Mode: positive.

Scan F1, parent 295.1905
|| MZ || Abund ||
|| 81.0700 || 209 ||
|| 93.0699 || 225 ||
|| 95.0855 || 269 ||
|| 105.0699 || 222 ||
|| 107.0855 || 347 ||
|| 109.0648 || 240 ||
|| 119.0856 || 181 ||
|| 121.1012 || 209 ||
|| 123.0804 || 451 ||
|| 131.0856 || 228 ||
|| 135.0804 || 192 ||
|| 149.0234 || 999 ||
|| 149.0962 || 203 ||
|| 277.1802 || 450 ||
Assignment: Ion formula C17H27O4+; adduct and structure open. RT 9.3 min.
Peak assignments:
  81.0700 C6H9+
  93.0699 C7H9+
  95.0855 C7H11+
  105.0699 C8H9+ (C9H18O4 lost)
  107.0855 C8H11+ (C9H16O4 lost)
  109.0648 C7H9O+ (C10H18O3 lost)
  119.0856 C9H11+ (C8H16O4 lost)
  131.0856 C10H11+ (C7H16O4 lost)
  135.0804 C9H11O+ (C8H16O3 lost)
  149.0234 C8H5O3+ (C9H22O lost)
  149.0962 C10H13O+ (C7H14O3 lost)
  277.1802 C17H25O3+ (H2O lost)

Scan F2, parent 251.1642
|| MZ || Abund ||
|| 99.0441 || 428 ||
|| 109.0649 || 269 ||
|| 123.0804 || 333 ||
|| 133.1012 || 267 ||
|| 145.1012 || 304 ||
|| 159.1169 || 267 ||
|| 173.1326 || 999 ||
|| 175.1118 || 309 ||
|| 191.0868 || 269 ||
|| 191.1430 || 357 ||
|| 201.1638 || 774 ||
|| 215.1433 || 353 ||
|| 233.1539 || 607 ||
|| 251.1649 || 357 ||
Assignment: Ion formula C15H23O3+; adduct and structure open. RT 9.3 min.
Peak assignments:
  99.0441 C5H7O2+ (C10H16O lost)
  109.0649 C7H9O+ (C8H14O2 lost)
  145.1012 C11H13+ (C4H10O3 lost)
  159.1169 C12H15+ (C3H8O3 lost)
  173.1326 C13H17+ (C2H6O3 lost)
  175.1118 C12H15O+ (C3H8O2 lost)
  191.1430 C13H19O+ (C2H4O2 lost)
  215.1433 C15H19O+ (2 H2O lost)
  233.1539 C15H21O2+ (H2O lost)
  251.1649 precursor

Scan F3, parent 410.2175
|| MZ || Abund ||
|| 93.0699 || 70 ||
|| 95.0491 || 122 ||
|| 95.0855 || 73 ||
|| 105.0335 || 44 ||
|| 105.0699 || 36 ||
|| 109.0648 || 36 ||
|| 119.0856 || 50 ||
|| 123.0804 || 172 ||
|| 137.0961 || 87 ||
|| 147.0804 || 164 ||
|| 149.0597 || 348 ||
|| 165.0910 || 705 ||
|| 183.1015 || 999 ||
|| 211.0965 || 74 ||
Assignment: C21H32NO7+; most likely C21H28O7 as [M+NH4]+. No structure assigned. RT 9.3 min.
Peak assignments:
  93.0699 C7H9+
  95.0491 C6H7O+
  95.0855 C7H11+
  105.0335 C7H5O+
  119.0856 C9H11+
  137.0961 C9H13O+
  147.0804 C10H11O+
  149.0597 C9H9O2+
  165.0910 C10H13O2+
  183.1015 C10H15O3+
  211.0965 C11H15O4+ (C10H17NO3 lost)

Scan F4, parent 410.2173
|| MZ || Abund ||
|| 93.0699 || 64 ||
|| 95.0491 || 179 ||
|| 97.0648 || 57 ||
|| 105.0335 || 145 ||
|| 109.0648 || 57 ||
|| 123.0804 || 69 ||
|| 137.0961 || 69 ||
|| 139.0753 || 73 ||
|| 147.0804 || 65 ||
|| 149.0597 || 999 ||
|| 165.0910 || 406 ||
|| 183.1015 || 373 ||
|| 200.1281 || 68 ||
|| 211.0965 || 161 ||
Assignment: C21H32NO7+; most likely C21H28O7 as [M+NH4]+. No structure assigned. RT 9.0 min.
Peak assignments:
  93.0699 C7H9+
  95.0491 C6H7O+
  97.0648 C6H9O+
  105.0335 C7H5O+
  109.0648 C7H9O+
  137.0961 C9H13O+
  139.0753 C8H11O2+
  147.0804 C10H11O+
  149.0597 C9H9O2+
  165.0910 C10H13O2+
  183.1015 C10H15O3+
  200.1281 C10H18NO3+
  211.0965 C11H15O4+ (C10H17NO3 lost)

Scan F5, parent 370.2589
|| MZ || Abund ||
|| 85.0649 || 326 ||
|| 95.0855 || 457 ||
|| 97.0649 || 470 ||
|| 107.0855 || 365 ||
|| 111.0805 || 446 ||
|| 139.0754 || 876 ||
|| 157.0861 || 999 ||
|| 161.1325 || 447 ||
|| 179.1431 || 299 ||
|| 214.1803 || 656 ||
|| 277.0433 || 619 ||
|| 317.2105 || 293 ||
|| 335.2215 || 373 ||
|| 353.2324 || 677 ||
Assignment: Ion formula C20H36NO5+; adduct and structure open. RT 9.0 min.
Peak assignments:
  85.0649 C5H9O+
  95.0855 C7H11+
  97.0649 C6H9O+
  107.0855 C8H11+
  111.0805 C7H11O+
  139.0754 C8H11O2+
  157.0861 C8H13O3+
  161.1325 C12H17+
  179.1431 C12H19O+ (C8H17NO4 lost)
  214.1803 C12H24NO2+ (C8H12O3 lost)
  317.2105 C20H29O3+ (2 H2O + NH3 lost)
  335.2215 C20H31O4+ (H2O + NH3 lost)
  353.2324 C20H33O5+ (NH3 lost)

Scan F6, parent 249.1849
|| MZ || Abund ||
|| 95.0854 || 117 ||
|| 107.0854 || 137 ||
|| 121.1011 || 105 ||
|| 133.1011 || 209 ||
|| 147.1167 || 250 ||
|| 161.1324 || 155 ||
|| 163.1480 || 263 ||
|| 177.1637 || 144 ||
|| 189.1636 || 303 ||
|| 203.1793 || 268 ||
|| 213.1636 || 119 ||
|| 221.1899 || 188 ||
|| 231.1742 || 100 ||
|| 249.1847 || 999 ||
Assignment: Ion formula C16H25O2+; adduct and structure open. RT 9.1 min.
Peak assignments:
  95.0854 C7H11+ (C9H14O2 lost)
  107.0854 C8H11+ (C8H14O2 lost)
  147.1167 C11H15+ (C5H10O2 lost)
  161.1324 C12H17+ (C4H8O2 lost)
  163.1480 C12H19+ (C4H6O2 lost)
  177.1637 C13H21+ (C3H4O2 lost)
  189.1636 C14H21+ (C2H4O2 lost)
  203.1793 C15H23+ (CH2O2 lost)
  213.1636 C16H21+ (2 H2O lost)
  221.1899 C15H25O+ (CO lost)
  231.1742 C16H23O+ (H2O lost)
  249.1847 precursor

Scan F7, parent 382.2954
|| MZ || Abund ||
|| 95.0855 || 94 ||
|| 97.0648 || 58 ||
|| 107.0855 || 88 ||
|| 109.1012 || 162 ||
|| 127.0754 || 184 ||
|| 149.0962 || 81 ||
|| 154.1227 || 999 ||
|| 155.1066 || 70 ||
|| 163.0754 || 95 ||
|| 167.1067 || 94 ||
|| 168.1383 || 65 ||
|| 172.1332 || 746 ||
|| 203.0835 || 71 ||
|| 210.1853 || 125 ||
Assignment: Ion formula C22H40NO4+; adduct and structure open. RT 9.9 min.
Peak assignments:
  95.0855 C7H11+
  97.0648 C6H9O+
  107.0855 C8H11+
  109.1012 C8H13+
  127.0754 C7H11O2+
  149.0962 C10H13O+
  154.1227 C9H16NO+
  155.1066 C9H15O2+
  163.0754 C10H11O2+
  167.1067 C10H15O2+
  168.1383 C10H18NO+
  172.1332 C9H18NO2+
  210.1853 C13H24NO+ (C9H16O3 lost)

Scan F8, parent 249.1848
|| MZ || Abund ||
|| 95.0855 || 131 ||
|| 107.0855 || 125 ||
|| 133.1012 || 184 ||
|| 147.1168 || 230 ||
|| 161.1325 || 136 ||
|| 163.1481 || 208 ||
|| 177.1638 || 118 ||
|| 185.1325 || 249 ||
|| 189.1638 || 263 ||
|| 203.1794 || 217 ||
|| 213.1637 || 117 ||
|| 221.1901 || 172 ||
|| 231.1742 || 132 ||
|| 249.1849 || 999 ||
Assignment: Ion formula C16H25O2+; adduct and structure open. RT 9.2 min.
Peak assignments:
  95.0855 C7H11+ (C9H14O2 lost)
  107.0855 C8H11+ (C8H14O2 lost)
  147.1168 C11H15+ (C5H10O2 lost)
  161.1325 C12H17+ (C4H8O2 lost)
  163.1481 C12H19+ (C4H6O2 lost)
  177.1638 C13H21+ (C3H4O2 lost)
  185.1325 C14H17+ (C2H8O2 lost)
  189.1638 C14H21+ (C2H4O2 lost)
  203.1794 C15H23+ (CH2O2 lost)
  213.1637 C16H21+ (2 H2O lost)
  221.1901 C15H25O+ (CO lost)
  231.1742 C16H23O+ (H2O lost)
  249.1849 precursor

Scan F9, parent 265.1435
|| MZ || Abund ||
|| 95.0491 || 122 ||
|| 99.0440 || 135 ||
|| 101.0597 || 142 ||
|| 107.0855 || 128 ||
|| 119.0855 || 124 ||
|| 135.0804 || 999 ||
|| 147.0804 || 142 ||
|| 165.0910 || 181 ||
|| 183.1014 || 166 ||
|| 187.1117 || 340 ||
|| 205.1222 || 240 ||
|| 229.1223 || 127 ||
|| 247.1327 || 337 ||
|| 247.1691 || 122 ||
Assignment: Ion formula C15H21O4+; adduct and structure open. RT 9.3 min.
Peak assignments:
  95.0491 C6H7O+ (C9H14O3 lost)
  99.0440 C5H7O2+ (C10H14O2 lost)
  101.0597 C5H9O2+ (C10H12O2 lost)
  107.0855 C8H11+ (C7H10O4 lost)
  119.0855 C9H11+ (C6H10O4 lost)
  135.0804 C9H11O+ (C6H10O3 lost)
  147.0804 C10H11O+ (C5H10O3 lost)
  165.0910 C10H13O2+ (C5H8O2 lost)
  183.1014 C10H15O3+ (C5H6O lost)
  187.1117 C13H15O+ (C2H6O3 lost)
  205.1222 C13H17O2+ (C2H4O2 lost)
  229.1223 C15H17O2+ (2 H2O lost)
  247.1327 C15H19O3+ (H2O lost)

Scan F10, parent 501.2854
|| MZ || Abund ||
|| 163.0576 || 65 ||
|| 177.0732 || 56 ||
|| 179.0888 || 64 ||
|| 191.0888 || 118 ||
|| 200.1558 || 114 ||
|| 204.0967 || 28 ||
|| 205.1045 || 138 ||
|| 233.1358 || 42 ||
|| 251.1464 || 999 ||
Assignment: No annotation. RT 9.4 min.

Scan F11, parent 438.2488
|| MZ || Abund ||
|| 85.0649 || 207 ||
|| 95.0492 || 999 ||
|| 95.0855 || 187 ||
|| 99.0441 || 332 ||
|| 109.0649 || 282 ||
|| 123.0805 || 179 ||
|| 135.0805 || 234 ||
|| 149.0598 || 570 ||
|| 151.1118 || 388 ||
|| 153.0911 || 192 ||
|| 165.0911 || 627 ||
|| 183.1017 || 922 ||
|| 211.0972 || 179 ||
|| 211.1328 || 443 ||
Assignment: C23H36NO7+; most likely C23H32O7 as [M+NH4]+. No structure assigned. RT 9.3 min.
Peak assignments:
  85.0649 C5H9O+
  95.0492 C6H7O+
  95.0855 C7H11+
  99.0441 C5H7O2+
  109.0649 C7H9O+
  135.0805 C9H11O+
  149.0598 C9H9O2+
  151.1118 C10H15O+
  153.0911 C9H13O2+
  165.0911 C10H13O2+
  183.1017 C10H15O3+
  211.0972 C11H15O4+
  211.1328 C12H19O3+

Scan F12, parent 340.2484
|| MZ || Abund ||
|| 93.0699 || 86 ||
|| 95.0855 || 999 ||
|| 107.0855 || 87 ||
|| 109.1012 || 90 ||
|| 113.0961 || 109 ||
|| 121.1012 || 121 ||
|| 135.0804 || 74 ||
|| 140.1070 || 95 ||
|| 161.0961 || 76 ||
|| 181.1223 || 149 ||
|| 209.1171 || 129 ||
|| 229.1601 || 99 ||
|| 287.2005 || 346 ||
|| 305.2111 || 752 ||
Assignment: C19H34NO4+; most likely C19H30O4 as [M+NH4]+. No structure assigned. RT 9.6 min.
Peak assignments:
  93.0699 C7H9+
  95.0855 C7H11+
  107.0855 C8H11+
  109.1012 C8H13+
  113.0961 C7H13O+
  135.0804 C9H11O+
  161.0961 C11H13O+ (C8H21NO3 lost)
  181.1223 C11H17O2+ (C8H17NO2 lost)
  209.1171 C12H17O3+ (C7H17NO lost)
  287.2005 C19H27O2+ (2 H2O + NH3 lost)
  305.2111 C19H29O3+ (H2O + NH3 lost)

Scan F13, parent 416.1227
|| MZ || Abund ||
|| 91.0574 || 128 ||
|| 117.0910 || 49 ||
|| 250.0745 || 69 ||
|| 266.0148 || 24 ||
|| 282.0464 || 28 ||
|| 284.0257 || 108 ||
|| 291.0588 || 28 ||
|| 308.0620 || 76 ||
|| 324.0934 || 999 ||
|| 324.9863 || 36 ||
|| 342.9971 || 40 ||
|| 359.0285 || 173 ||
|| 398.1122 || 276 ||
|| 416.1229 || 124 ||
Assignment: No confident match or formula. RT 9.0 min.

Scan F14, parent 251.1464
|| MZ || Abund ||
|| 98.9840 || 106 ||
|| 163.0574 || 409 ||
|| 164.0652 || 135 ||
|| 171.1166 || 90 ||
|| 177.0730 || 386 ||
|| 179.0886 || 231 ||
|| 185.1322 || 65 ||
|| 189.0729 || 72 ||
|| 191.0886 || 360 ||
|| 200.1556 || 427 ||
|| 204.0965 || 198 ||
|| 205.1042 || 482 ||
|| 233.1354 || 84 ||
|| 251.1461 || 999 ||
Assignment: Best ion formula, uncertain: C15H23OS+. RT 9.4 min.
Peak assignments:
  163.0574 C10H11S+ (C5H12O lost)
  164.0652 C10H12S+•
  171.1166 C13H15+ (C2H8OS lost)
  177.0730 C11H13S+ (C4H10O lost)
  179.0886 C11H15S+ (C4H8O lost)
  185.1322 C14H17+ (CH6OS lost)
  189.0729 C12H13S+ (C3H10O lost)
  191.0886 C12H15S+ (C3H8O lost)
  200.1556 C15H20+•
  204.0965 C13H16S+•
  205.1042 C13H17S+ (C2H6O lost)
  233.1354 C15H21S+ (H2O lost)
  251.1461 precursor

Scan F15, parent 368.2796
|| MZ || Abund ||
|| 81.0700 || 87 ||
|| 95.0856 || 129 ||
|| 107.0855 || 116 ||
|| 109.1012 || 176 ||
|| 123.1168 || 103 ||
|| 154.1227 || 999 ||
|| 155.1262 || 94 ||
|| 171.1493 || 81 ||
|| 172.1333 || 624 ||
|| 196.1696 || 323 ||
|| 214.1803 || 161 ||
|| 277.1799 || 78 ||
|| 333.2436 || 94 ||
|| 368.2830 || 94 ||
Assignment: Ion formula C21H38NO4+; adduct and structure open. RT 9.6 min.
Peak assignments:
  81.0700 C6H9+
  95.0856 C7H11+
  107.0855 C8H11+
  109.1012 C8H13+
  123.1168 C9H15+
  154.1227 C9H16NO+
  172.1333 C9H18NO2+ (C12H20O2 lost)
  196.1696 C12H22NO+ (C9H16O3 lost)
  214.1803 C12H24NO2+ (C9H14O2 lost)
  368.2830 precursor

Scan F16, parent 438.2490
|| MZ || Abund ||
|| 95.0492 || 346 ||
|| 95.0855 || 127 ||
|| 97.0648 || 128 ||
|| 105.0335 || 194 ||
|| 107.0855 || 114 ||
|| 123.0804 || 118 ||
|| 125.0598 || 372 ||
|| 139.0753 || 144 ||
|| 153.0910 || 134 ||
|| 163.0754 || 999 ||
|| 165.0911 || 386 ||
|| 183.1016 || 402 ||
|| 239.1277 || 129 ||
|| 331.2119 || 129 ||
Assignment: C23H36NO7+; most likely C23H32O7 as [M+NH4]+. No structure assigned. RT 9.9 min.
Peak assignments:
  95.0492 C6H7O+
  95.0855 C7H11+
  97.0648 C6H9O+
  105.0335 C7H5O+
  107.0855 C8H11+
  125.0598 C7H9O2+
  139.0753 C8H11O2+
  153.0910 C9H13O2+
  163.0754 C10H11O2+
  165.0911 C10H13O2+
  183.1016 C10H15O3+
  239.1277 C13H19O4+ (C10H17NO3 lost)
  331.2119 C17H31O6+ (C6H5NO lost)

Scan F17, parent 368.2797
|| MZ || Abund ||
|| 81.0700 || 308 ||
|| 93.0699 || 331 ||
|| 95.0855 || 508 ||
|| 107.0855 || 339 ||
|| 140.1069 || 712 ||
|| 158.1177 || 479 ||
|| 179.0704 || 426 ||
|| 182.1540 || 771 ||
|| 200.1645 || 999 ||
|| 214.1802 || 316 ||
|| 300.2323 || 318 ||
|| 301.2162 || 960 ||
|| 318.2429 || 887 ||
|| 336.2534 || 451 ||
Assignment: Ion formula C21H38NO4+; adduct and structure open. RT 9.7 min.
Peak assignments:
  81.0700 C6H9+
  93.0699 C7H9+
  95.0855 C7H11+
  107.0855 C8H11+
  140.1069 C8H14NO+
  158.1177 C8H16NO2+
  179.0704 C10H11O3+ (C11H27NO lost)
  182.1540 C11H20NO+ (C10H18O3 lost)
  200.1645 C11H22NO2+ (C10H16O2 lost)
  214.1802 C12H24NO2+ (C9H14O2 lost)
  300.2323 C20H30NO+ (CH8O3 lost)
  301.2162 C20H29O2+ (CH9NO2 lost)
  318.2429 C20H32NO2+ (CH6O2 lost)
  336.2534 C20H34NO3+ (CH4O lost)

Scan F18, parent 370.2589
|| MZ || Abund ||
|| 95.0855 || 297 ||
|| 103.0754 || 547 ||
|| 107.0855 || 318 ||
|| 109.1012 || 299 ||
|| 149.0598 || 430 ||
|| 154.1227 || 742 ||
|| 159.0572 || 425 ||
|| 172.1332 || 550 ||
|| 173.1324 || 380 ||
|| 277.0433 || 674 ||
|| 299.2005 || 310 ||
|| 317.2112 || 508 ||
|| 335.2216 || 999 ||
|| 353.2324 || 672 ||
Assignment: Ion formula C20H36NO5+; adduct and structure open. RT 9.2 min.
Peak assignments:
  95.0855 C7H11+
  103.0754 C5H11O2+
  107.0855 C8H11+
  109.1012 C8H13+
  149.0598 C9H9O2+
  154.1227 C9H16NO+
  172.1332 C9H18NO2+ (C11H18O3 lost)
  173.1324 C13H17+ (C7H19NO5 lost)
  299.2005 C20H27O2+ (H9NO3 lost)
  317.2112 C20H29O3+ (2 H2O + NH3 lost)
  335.2216 C20H31O4+ (H2O + NH3 lost)
  353.2324 C20H33O5+ (NH3 lost)

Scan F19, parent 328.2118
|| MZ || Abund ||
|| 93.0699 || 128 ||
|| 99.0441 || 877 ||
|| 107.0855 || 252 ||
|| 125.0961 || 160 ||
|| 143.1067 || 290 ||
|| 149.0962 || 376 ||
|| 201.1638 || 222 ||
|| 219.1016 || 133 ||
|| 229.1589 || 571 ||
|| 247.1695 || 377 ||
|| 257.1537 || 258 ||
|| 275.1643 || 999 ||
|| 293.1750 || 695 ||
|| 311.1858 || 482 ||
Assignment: C17H30NO5+; most likely C17H26O5 as [M+NH4]+. No structure assigned. RT 9.2 min.
Peak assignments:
  93.0699 C7H9+
  99.0441 C5H7O2+
  107.0855 C8H11+
  125.0961 C8H13O+
  143.1067 C8H15O2+ (C9H15NO3 lost)
  149.0962 C10H13O+ (C7H17NO4 lost)
  201.1638 C15H21+ (C2H9NO5 lost)
  229.1589 C16H21O+ (CH9NO4 lost)
  247.1695 C16H23O2+ (CH7NO3 lost)
  257.1537 C17H21O2+ (H9NO3 lost)
  275.1643 C17H23O3+ (2 H2O + NH3 lost)
  293.1750 C17H25O4+ (H2O + NH3 lost)
  311.1858 C17H27O5+ (NH3 lost)

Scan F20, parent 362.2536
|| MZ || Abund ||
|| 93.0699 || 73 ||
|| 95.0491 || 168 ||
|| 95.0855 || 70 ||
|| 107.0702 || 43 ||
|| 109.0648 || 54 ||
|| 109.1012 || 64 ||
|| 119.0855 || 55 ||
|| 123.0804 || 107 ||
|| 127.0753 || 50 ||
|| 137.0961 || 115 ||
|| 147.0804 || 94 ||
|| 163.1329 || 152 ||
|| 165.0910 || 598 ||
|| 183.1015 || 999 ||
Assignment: C18H36NO6+; most likely C18H32O6 as [M+NH4]+. No structure assigned. RT 9.1 min.
Peak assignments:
  93.0699 C7H9+
  95.0491 C6H7O+
  95.0855 C7H11+
  107.0702 C4H11O3+
  109.0648 C7H9O+
  109.1012 C8H13+
  119.0855 C9H11+
  127.0753 C7H11O2+
  137.0961 C9H13O+
  147.0804 C10H11O+
  163.1329 C8H19O3+ (C10H17NO3 lost)
  165.0910 C10H13O2+ (C8H23NO4 lost)
  183.1015 C10H15O3+ (C8H21NO3 lost)

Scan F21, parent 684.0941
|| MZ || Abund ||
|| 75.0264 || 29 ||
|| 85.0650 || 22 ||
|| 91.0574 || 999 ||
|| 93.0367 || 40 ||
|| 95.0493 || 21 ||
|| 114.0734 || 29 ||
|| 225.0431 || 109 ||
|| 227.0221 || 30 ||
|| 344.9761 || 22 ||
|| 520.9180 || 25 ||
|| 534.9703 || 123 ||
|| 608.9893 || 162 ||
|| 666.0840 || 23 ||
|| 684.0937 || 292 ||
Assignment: Unassigned. RT 9.8 min.

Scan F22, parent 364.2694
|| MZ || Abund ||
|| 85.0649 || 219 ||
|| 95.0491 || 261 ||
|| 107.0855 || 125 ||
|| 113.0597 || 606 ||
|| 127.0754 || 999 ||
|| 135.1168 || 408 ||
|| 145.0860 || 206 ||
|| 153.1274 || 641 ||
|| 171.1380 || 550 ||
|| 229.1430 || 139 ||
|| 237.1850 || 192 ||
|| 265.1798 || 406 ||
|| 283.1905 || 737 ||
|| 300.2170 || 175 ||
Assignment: C18H38NO6+; most likely C18H34O6 as [M+NH4]+. No structure assigned. RT 9.9 min.
Peak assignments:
  85.0649 C5H9O+
  95.0491 C6H7O+
  107.0855 C8H11+
  113.0597 C6H9O2+
  127.0754 C7H11O2+
  135.1168 C10H15+
  145.0860 C7H13O3+
  153.1274 C10H17O+
  171.1380 C10H19O2+ (C8H19NO4 lost)
  237.1850 C15H25O2+ (C3H13NO4 lost)
  265.1798 C16H25O3+ (C2H13NO3 lost)
  283.1905 C16H27O4+ (C2H11NO2 lost)
  300.2170 C16H30NO4+ (C2H8O2 lost)

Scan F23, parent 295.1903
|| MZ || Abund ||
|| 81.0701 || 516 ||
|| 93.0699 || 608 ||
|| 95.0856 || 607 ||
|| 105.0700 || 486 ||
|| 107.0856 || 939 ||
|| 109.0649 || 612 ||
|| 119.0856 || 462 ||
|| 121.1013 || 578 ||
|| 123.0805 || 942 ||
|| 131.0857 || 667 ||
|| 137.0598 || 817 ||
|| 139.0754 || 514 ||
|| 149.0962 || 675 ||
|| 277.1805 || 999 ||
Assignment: Ion formula C17H27O4+; adduct and structure open. RT 9.0 min.
Peak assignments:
  81.0701 C6H9+
  93.0699 C7H9+
  95.0856 C7H11+
  105.0700 C8H9+ (C9H18O4 lost)
  107.0856 C8H11+ (C9H16O4 lost)
  109.0649 C7H9O+ (C10H18O3 lost)
  119.0856 C9H11+ (C8H16O4 lost)
  131.0857 C10H11+ (C7H16O4 lost)
  137.0598 C8H9O2+ (C9H18O2 lost)
  139.0754 C8H11O2+ (C9H16O2 lost)
  149.0962 C10H13O+ (C7H14O3 lost)
  277.1805 C17H25O3+ (H2O lost)

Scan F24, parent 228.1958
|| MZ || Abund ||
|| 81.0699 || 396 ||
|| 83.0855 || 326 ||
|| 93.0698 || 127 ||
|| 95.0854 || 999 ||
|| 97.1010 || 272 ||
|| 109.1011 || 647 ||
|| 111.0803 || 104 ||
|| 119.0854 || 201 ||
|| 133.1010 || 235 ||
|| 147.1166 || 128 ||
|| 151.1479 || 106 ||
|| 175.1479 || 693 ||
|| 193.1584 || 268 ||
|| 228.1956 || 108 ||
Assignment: Ion formula C13H26NO2+; adduct and structure open. Class: Fatty Acyls. RT 9.4 min.
Peak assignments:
  81.0699 C6H9+ (C7H17NO2 lost)
  83.0855 C6H11+ (C7H15NO2 lost)
  93.0698 C7H9+ (C6H17NO2 lost)
  95.0854 C7H11+ (C6H15NO2 lost)
  97.1010 C7H13+ (C6H13NO2 lost)
  109.1011 C8H13+ (C5H13NO2 lost)
  111.0803 C7H11O+ (C6H15NO lost)
  119.0854 C9H11+ (C4H15NO2 lost)
  147.1166 C11H15+ (C2H11NO2 lost)
  151.1479 C11H19+ (C2H7NO2 lost)
  175.1479 C13H19+ (2 H2O + NH3 lost)
  193.1584 C13H21O+ (H2O + NH3 lost)
  228.1956 precursor

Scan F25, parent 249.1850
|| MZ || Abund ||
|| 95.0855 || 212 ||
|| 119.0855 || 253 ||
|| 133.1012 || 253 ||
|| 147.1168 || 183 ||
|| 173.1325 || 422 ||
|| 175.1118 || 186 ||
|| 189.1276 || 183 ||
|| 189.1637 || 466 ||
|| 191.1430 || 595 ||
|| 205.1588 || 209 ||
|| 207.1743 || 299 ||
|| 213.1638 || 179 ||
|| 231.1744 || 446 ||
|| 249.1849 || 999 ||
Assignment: Ion formula C16H25O2+; adduct and structure open. RT 9.7 min.
Peak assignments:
  95.0855 C7H11+ (C9H14O2 lost)
  119.0855 C9H11+ (C7H14O2 lost)
  147.1168 C11H15+ (C5H10O2 lost)
  173.1325 C13H17+ (C3H8O2 lost)
  175.1118 C12H15O+ (C4H10O lost)
  189.1276 C13H17O+ (C3H8O lost)
  189.1637 C14H21+ (C2H4O2 lost)
  191.1430 C13H19O+ (C3H6O lost)
  205.1588 C14H21O+ (C2H4O lost)
  207.1743 C14H23O+ (C2H2O lost)
  213.1638 C16H21+ (2 H2O lost)
  231.1744 C16H23O+ (H2O lost)
  249.1849 precursor

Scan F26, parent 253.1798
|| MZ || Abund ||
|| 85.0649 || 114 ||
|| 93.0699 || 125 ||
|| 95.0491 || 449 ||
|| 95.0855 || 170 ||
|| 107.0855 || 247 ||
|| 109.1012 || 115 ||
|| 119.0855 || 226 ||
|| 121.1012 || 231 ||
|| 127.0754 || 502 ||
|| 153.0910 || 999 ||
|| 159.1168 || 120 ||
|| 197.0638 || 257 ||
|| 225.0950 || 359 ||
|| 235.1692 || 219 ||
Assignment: Ion formula C15H25O3+; adduct and structure open. May be an in-source fragment. RT 9.2 min.
Peak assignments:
  85.0649 C5H9O+ (C10H16O2 lost)
  93.0699 C7H9+ (C8H16O3 lost)
  95.0491 C6H7O+ (C9H18O2 lost)
  95.0855 C7H11+ (C8H14O3 lost)
  107.0855 C8H11+ (C7H14O3 lost)
  109.1012 C8H13+ (C7H12O3 lost)
  119.0855 C9H11+ (C6H14O3 lost)
  127.0754 C7H11O2+ (C8H14O lost)
  153.0910 C9H13O2+ (C6H12O lost)
  159.1168 C12H15+ (C3H10O3 lost)
  235.1692 C15H23O2+ (H2O lost)

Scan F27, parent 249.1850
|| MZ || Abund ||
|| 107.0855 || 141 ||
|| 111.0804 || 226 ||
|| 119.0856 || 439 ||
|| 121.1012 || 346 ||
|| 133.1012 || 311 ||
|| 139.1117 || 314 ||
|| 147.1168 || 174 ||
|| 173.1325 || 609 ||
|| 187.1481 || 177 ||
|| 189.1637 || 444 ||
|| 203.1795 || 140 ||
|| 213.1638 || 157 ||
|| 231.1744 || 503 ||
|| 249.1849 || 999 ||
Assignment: Ion formula C16H25O2+; adduct and structure open. RT 9.6 min.
Peak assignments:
  107.0855 C8H11+ (C8H14O2 lost)
  111.0804 C7H11O+ (C9H14O lost)
  119.0856 C9H11+ (C7H14O2 lost)
  139.1117 C9H15O+ (C7H10O lost)
  147.1168 C11H15+ (C5H10O2 lost)
  173.1325 C13H17+ (C3H8O2 lost)
  187.1481 C14H19+ (C2H6O2 lost)
  189.1637 C14H21+ (C2H4O2 lost)
  203.1795 C15H23+ (CH2O2 lost)
  213.1638 C16H21+ (2 H2O lost)
  231.1744 C16H23O+ (H2O lost)
  249.1849 precursor

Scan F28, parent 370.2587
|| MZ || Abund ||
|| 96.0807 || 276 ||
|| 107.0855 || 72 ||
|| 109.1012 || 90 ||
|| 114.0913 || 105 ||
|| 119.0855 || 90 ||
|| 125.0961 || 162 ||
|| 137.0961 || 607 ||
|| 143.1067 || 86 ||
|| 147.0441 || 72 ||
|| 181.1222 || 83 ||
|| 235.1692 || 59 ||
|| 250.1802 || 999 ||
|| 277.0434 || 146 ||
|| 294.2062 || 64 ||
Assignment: Ion formula C20H36NO5+; adduct and structure open. RT 9.4 min.
Peak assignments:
  107.0855 C8H11+
  109.1012 C8H13+
  119.0855 C9H11+
  125.0961 C8H13O+
  137.0961 C9H13O+
  143.1067 C8H15O2+
  147.0441 C9H7O2+
  181.1222 C11H17O2+ (C9H19NO3 lost)
  235.1692 C15H23O2+ (C5H13NO3 lost)
  250.1802 C15H24NO2+ (C5H12O3 lost)
  294.2062 C17H28NO3+ (C3H8O2 lost)

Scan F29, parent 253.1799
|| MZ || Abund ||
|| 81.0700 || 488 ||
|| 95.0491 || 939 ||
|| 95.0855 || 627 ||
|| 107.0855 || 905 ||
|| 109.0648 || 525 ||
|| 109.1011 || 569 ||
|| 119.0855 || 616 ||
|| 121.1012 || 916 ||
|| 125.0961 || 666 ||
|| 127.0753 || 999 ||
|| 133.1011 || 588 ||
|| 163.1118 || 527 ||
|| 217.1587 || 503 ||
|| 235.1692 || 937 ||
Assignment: Ion formula C15H25O3+; adduct and structure open. May be an in-source fragment. RT 9.3 min.
Peak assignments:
  81.0700 C6H9+ (C9H16O3 lost)
  95.0491 C6H7O+ (C9H18O2 lost)
  95.0855 C7H11+ (C8H14O3 lost)
  107.0855 C8H11+ (C7H14O3 lost)
  109.0648 C7H9O+ (C8H16O2 lost)
  109.1011 C8H13+ (C7H12O3 lost)
  119.0855 C9H11+ (C6H14O3 lost)
  125.0961 C8H13O+ (C7H12O2 lost)
  127.0753 C7H11O2+ (C8H14O lost)
  163.1118 C11H15O+ (C4H10O2 lost)
  217.1587 C15H21O+ (2 H2O lost)
  235.1692 C15H23O2+ (H2O lost)

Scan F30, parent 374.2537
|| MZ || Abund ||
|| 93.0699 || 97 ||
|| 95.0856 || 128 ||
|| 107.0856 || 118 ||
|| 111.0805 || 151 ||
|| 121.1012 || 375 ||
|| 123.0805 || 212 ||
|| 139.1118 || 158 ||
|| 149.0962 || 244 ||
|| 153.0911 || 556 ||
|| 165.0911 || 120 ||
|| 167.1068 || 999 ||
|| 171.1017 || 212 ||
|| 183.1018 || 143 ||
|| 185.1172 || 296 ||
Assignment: C19H36NO6+; most likely C19H32O6 as [M+NH4]+. No structure assigned. RT 9.3 min.
Peak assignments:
  93.0699 C7H9+
  95.0856 C7H11+
  107.0856 C8H11+
  111.0805 C7H11O+
  139.1118 C9H15O+
  149.0962 C10H13O+
  153.0911 C9H13O2+
  165.0911 C10H13O2+
  167.1068 C10H15O2+
  171.1017 C9H15O3+
  183.1018 C10H15O3+ (C9H21NO3 lost)
  185.1172 C10H17O3+ (C9H19NO3 lost)

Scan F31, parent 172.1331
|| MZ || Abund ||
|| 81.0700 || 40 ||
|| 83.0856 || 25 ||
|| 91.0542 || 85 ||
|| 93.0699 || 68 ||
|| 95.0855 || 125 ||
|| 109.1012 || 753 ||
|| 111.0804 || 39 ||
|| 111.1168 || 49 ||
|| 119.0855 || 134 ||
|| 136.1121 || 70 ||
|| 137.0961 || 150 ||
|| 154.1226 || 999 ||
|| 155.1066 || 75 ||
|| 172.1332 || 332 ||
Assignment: Ion formula C9H18NO2+; adduct and structure open. RT 9.5 min.
Peak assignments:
  91.0542 C7H7+ (C2H11NO2 lost)
  93.0699 C7H9+ (C2H9NO2 lost)
  95.0855 C7H11+ (C2H7NO2 lost)
  109.1012 C8H13+ (CH5NO2 lost)
  111.1168 C8H15+ (CH3NO2 lost)
  119.0855 C9H11+ (2 H2O + NH3 lost)
  136.1121 C9H14N+ (2 H2O lost)
  137.0961 C9H13O+ (H2O + NH3 lost)
  154.1226 C9H16NO+ (H2O lost)
  155.1066 C9H15O2+ (NH3 lost)
  172.1332 precursor

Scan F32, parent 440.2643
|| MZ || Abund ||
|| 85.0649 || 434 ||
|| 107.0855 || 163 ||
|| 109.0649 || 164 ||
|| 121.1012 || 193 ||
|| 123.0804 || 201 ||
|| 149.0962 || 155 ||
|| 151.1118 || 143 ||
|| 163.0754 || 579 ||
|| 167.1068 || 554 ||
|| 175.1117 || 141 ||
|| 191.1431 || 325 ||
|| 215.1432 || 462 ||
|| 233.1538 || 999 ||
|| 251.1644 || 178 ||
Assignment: Ion formula C23H38NO7+; adduct and structure open. RT 9.3 min.
Peak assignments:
  85.0649 C5H9O+
  107.0855 C8H11+
  109.0649 C7H9O+
  149.0962 C10H13O+
  151.1118 C10H15O+
  163.0754 C10H11O2+
  167.1068 C10H15O2+
  175.1117 C12H15O+
  191.1431 C13H19O+
  215.1432 C15H19O+
  233.1538 C15H21O2+
  251.1644 C15H23O3+ (C8H15NO4 lost)

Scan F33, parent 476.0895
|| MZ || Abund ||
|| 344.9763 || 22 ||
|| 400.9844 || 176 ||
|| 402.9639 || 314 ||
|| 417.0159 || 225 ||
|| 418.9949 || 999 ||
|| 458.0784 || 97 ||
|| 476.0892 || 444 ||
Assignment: Unassigned. RT 9.3 min.

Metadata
Source given for the study: environmental samples
Instrument: Q Exactive
Study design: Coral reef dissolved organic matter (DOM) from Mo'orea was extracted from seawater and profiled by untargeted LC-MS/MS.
Method: Q Exactive LC-MS/MS, PPL extract
Material: seawater DOM (PPL extract)
Setting: coral reef, Mo'orea
Title: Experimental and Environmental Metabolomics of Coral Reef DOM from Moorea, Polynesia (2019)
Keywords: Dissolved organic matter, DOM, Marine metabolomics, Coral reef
